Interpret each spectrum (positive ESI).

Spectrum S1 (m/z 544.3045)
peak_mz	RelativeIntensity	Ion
112.112	100	C7H14N+
207.138	28	C13H19O2+
222.185	7	C14H24NO+
248.201	8	C16H26NO+
346.178	12	C16H29NO5P+
428.316	15
446.326	7	C27H44NO4+
464.338	7	C27H46NO5+
526.293	62	C27H45NO7P+
544.303	22	C27H47NO8P+ precursor
What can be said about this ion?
Ion C27H47NO8P+; neutral C27H46NO8P, RDBE 6; structure open. RT = 9.0 min

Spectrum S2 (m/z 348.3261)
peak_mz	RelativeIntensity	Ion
91.055	42	C7H7+
95.086	1
119.086	3	C9H11+
238.253	2	C16H32N+
240.269	6	C16H34N+
256.264	24	C16H34NO+
285.186	1
313.180	2
331.192	1
348.326	100	C23H42NO+ precursor
Which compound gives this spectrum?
Ion formula C23H42NO+; adduct and structure open. Class: Benzene and substituted derivatives. Estimated probability 1.00. RT = 9.3 min

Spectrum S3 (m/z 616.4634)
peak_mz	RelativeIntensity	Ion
97.065	4	C6H9O+
99.081	5	C6H11O+
101.097	5	C6H13O+
115.076	17	C6H11O2+
117.091	100	C6H13O2+
175.133	43	C9H19O3+
233.175	15	C12H25O4+
251.185	2
291.217	3
447.347	2
Annotation?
PPG (10), CC(O)COC(C)COC(C)COC(C)COC(C)COC(C)COC(C)COC(C)COC(C)COC(C)CO or a close isomer (C30H62O11, [M+NH4]+). Class: Organooxygen compounds. Estimated probability 0.95. RT = 9.0 min.
Possible structures for C30H62O11 [M+NH4]+ (probability): PPG (10), CC(O)COC(C)COC(C)COC(C)COC(C)COC(C)COC(C)COC(C)COC(C)COC(C)CO, p=0.48 | CC(O)COC(C)COC(C)COC(C)COC(C)COCC(C)OCC(C)OCC(C)OCC(C)OCC(C)O, p=0.10 | something else, p=0.42

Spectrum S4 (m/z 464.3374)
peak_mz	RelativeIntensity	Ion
81.070	1
83.050	2
95.086	2
112.112	100	C7H14N+
123.081	3
207.138	19	C13H19O2+
266.211	1
284.221	1
446.327	14	C27H44NO4+
464.337	52	C27H46NO5+ precursor
Which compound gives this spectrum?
Likely formula C27H45NO5 ([M+H]+, ion C27H46NO5+). Class: Steroids and steroid derivatives. Estimated probability 0.89. RT = 9.0 min.
Possible structures for C27H45NO5 [M+H]+ (probability): CC1CCC2N(C1)CC1C(C(O)CC3(O)C1CC1C3CC(O)C3CC(O)CCC31C)C2(C)O, p=0.36 | something else, p=0.64

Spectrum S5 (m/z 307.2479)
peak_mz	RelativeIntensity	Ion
81.071	19	C6H9+
95.086	22	C7H11+
109.102	16	C8H13+
115.112	79	C7H15O+
117.091	75	C6H13O2+
121.102	16	C9H13+
173.154	100	C10H21O2+
271.171	16
289.180	25
289.219	20
Which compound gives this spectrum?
Likely formula C16H34O5 ([M+H]+, ion C16H35O5+). Class: Organooxygen compounds. Estimated probability 0.97. RT = 9.0 min.
Possible structures for C16H34O5 [M+H]+ (probability): CCCCOCC(C)OCC(C)OCC(C)OCC(C)O, p=0.09 | 2-[2-[2-(2-butoxypropoxy)propoxy]propoxy]propan-1-ol, CCCCOC(C)COC(C)COC(C)COC(C)CO, p=0.03 | something else, p=0.88

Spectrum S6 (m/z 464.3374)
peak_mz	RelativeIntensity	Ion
83.050	2
95.086	3
102.092	2
112.112	100	C7H14N+
120.081	3
123.080	4
207.138	20	C13H19O2+
226.253	2
446.328	12	C27H44NO4+
464.336	59	C27H46NO5+ precursor
What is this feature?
Tentative composition C27H46NO5+. Class: Steroids and steroid derivatives. Estimated probability 0.89. RT = 8.9 min

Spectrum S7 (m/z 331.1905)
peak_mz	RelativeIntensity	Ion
81.071	61	C6H9+
93.070	29	C7H9+
95.086	100	C7H11+
145.101	29	C11H13+
159.117	28	C12H15+
205.123	34	C13H17O2+
285.185	58	C19H25O2+
295.169	34	C20H23O2+
313.180	94	C20H25O3+
331.189	91	C20H27O4+ precursor
Identity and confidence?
Ion formula C20H27O4+; adduct and structure open. Estimated probability 1.00. RT = 9.0 min

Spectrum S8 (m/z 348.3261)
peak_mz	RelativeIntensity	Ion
91.055	40	C7H7+
119.086	5	C9H11+
213.112	2
238.253	2	C16H32N+
240.269	3	C16H34N+
256.264	25	C16H34NO+
307.048	2
313.177	1
331.191	2
348.326	100	C23H42NO+ precursor
What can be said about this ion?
Ion formula C23H42NO+; adduct and structure open. Class: Benzene and substituted derivatives. Estimated probability 1.00. RT = 8.9 min

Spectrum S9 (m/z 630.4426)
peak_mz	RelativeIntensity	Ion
85.065	1
101.096	1
103.076	15	C5H11O2+
115.076	5	C6H11O2+
117.091	11	C6H13O2+
131.071	100	C6H11O3+
175.133	5	C9H19O3+
189.112	5	C9H17O4+
233.175	2
247.154	1
What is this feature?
Likely formula C30H60O12 ([M+NH4]+, ion C30H64NO12+). Estimated probability 0.96. RT = 9.3 min.
Possible structures for C30H60O12 [M+NH4]+ (probability): CC(O)COC(C)COC(C)COC(C)COC(C)COC(C)COC(C)COC(C)COC(C)COC(C)C(=O)O (in silico), p=0.09 | CC(O)COC(C)COC(C)COC(C)COC(C)COC(C)COC(C)COC(C)COC(C)COCCC(=O)O, p=0.06 | something else, p=0.85

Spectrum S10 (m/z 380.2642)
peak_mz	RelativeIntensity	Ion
89.060	5	C4H9O2+
103.076	16	C5H11O2+
115.076	6	C6H11O2+
117.091	30	C6H13O2+
131.070	100	C6H11O3+
155.144	5	C10H19O+
175.133	10	C9H19O3+
189.112	12	C9H17O4+
345.206	5
380.262	10	C18H38NO7+ precursor
What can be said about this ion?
Likely formula C18H34O7 ([M+NH4]+, ion C18H38NO7+). Estimated probability 0.88. RT = 9.1 min

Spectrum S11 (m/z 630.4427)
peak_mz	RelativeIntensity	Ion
103.076	11	C5H11O2+
115.076	5	C6H11O2+
117.091	17	C6H13O2+
131.071	100	C6H11O3+
175.133	8	C9H19O3+
189.112	5	C9H17O4+
219.159	1
233.175	2
247.154	1
305.196	1
Identity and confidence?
Likely formula C30H60O12 ([M+NH4]+, ion C30H64NO12+). Estimated probability 0.96. RT = 9.0 min.
Possible structures for C30H60O12 [M+NH4]+ (probability): CC(O)COC(C)COC(C)COC(C)COC(C)COC(C)COC(C)COC(C)COC(C)COC(C)C(=O)O (in silico), p=0.09 | CC(O)COC(C)COC(C)COC(C)COC(C)COC(C)COC(C)COC(C)COC(C)COCCC(=O)O, p=0.06 | something else, p=0.85

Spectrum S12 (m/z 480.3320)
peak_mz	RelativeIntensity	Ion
95.086	3	C7H11+
107.086	3	C8H11+
110.097	5	C7H12N+
112.113	29	C7H14N+
123.081	3	C8H11O+
128.107	36	C7H14NO+
207.138	15	C13H19O2+
282.207	10	C16H28NO3+
462.324	16	C27H44NO5+
480.333	100	C27H46NO6+ precursor
What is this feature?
Ion formula C27H46NO6+; adduct and structure open. Estimated probability 0.97. RT = 8.8 min

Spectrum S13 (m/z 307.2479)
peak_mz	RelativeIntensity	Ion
85.102	51	C6H13+
87.045	7	C4H7O2+
89.060	100	C4H9O2+
131.107	9	C7H15O2+
173.154	11	C10H21O2+
179.070	10
215.107	11
233.081	7
275.128	13
289.181	6
Which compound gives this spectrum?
Likely formula C16H34O5 ([M+H]+, ion C16H35O5+). Estimated probability 0.95. RT = 9.2 min.
Possible structures for C16H34O5 [M+H]+ (probability): CCCCCCCCOCCOCCOCCOCCO, p=0.13 | 1-[2-[2-[2-(2-ethoxyethoxy)ethoxy]ethoxy]ethoxy]hexane, CCCCCCOCCOCCOCCOCCOCC, p=0.04 | something else, p=0.83

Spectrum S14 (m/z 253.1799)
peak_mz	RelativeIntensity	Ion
85.065	6	C5H9O+
95.050	91	C6H7O+
119.086	6	C9H11+
121.101	11	C9H13+
127.076	100	C7H11O2+
145.101	8
161.132	4	C12H17+
185.133	5	C14H17+
203.143	5	C14H19O+
221.154	5	C14H21O2+
Identity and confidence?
Likely formula C15H24O3 ([M+H]+, ion C15H25O3+). Estimated probability 0.90. RT = 8.8 min

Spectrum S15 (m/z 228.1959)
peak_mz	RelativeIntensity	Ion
81.070	40	C6H9+
83.086	33	C6H11+
93.070	13	C7H9+
95.086	100	C7H11+
97.102	26	C7H13+
109.102	63	C8H13+
119.086	19	C9H11+
133.101	22	C10H13+
175.148	64	C13H19+
193.159	25	C13H21O+
Which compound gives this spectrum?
Ion formula C13H26NO2+; adduct and structure open. Class: Fatty Acyls. Estimated probability 1.00. RT = 9.3 min

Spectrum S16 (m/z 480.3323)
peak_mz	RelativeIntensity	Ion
95.086	3	C7H11+
110.097	3	C7H12N+
112.112	28	C7H14N+
124.112	2	C8H14N+
126.128	3	C8H16N+
128.107	20	C7H14NO+
207.138	13	C13H19O2+
282.206	12	C16H28NO3+
462.322	18	C27H44NO5+
480.332	100	C27H46NO6+ precursor
Best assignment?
Ion formula C27H46NO6+; adduct and structure open. Estimated probability 0.97. RT = 8.7 min

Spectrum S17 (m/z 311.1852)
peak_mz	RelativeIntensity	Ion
103.076	33	C5H11O2+
111.044	5	C6H7O2+
153.055	9	C8H9O3+
181.050	5	C9H9O4+
191.107	5	C12H15O2+
199.073	14
209.117	100	C12H17O3+
237.112	78	C13H17O4+
255.123	14	C13H19O5+
293.177	5
Which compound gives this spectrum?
Tentative composition C17H27O5+. Estimated probability 0.83. RT = 9.1 min

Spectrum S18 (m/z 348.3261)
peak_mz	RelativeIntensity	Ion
91.055	41	C7H7+
95.086	1
119.086	5	C9H11+
238.253	2	C16H32N+
240.268	4	C16H34N+
256.264	24	C16H34NO+
285.186	2
313.182	2
331.192	2
348.326	100	C23H42NO+ precursor
What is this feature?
Ion formula C23H42NO+; adduct and structure open. Class: Benzene and substituted derivatives. Estimated probability 1.00. RT = 9.1 min

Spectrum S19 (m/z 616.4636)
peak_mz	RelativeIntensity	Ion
83.086	4	C6H11+
89.060	5	C4H9O2+
99.081	7	C6H11O+
101.096	5	C6H13O+
115.076	15	C6H11O2+
117.091	100	C6H13O2+
131.070	6	C6H11O3+
175.133	44	C9H19O3+
233.175	15	C12H25O4+
309.229	4
Identity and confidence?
PPG (10), CC(O)COC(C)COC(C)COC(C)COC(C)COC(C)COC(C)COC(C)COC(C)COC(C)CO or a close isomer (C30H62O11, [M+NH4]+). Class: Organooxygen compounds. Estimated probability 0.92. RT = 8.9 min.
Possible structures for C30H62O11 [M+NH4]+ (probability): PPG (10), CC(O)COC(C)COC(C)COC(C)COC(C)COC(C)COC(C)COC(C)COC(C)COC(C)CO, p=0.47 | CC(O)COC(C)COC(C)COC(C)COC(C)COCC(C)OCC(C)OCC(C)OCC(C)OCC(C)O, p=0.10 | something else, p=0.43

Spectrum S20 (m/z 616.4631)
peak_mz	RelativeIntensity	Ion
81.071	5	C6H9+
89.060	4	C4H9O2+
97.065	7	C6H9O+
99.081	14	C6H11O+
101.097	8	C6H13O+
115.076	30	C6H11O2+
117.091	100	C6H13O2+
157.123	6	C9H17O2+
175.133	46	C9H19O3+
233.175	22	C12H25O4+
What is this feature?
PPG (10), CC(O)COC(C)COC(C)COC(C)COC(C)COC(C)COC(C)COC(C)COC(C)COC(C)CO or a close isomer (C30H62O11, [M+NH4]+). Class: Organooxygen compounds. Estimated probability 0.94. RT = 9.2 min.
Possible structures for C30H62O11 [M+NH4]+ (probability): PPG (10), CC(O)COC(C)COC(C)COC(C)COC(C)COC(C)COC(C)COC(C)COC(C)COC(C)CO, p=0.47 | CC(O)COC(C)COC(C)COC(C)COC(C)COCC(C)OCC(C)OCC(C)OCC(C)OCC(C)O, p=0.10 | something else, p=0.43

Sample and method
Source given for the study: environmental samples
Acquired on: Q Exactive
Preparation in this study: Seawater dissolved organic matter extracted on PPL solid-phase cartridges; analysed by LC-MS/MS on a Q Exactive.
Setting: coastal survey (SMART)
Material: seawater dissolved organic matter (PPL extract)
Extract: PPL solid phase extraction
Project: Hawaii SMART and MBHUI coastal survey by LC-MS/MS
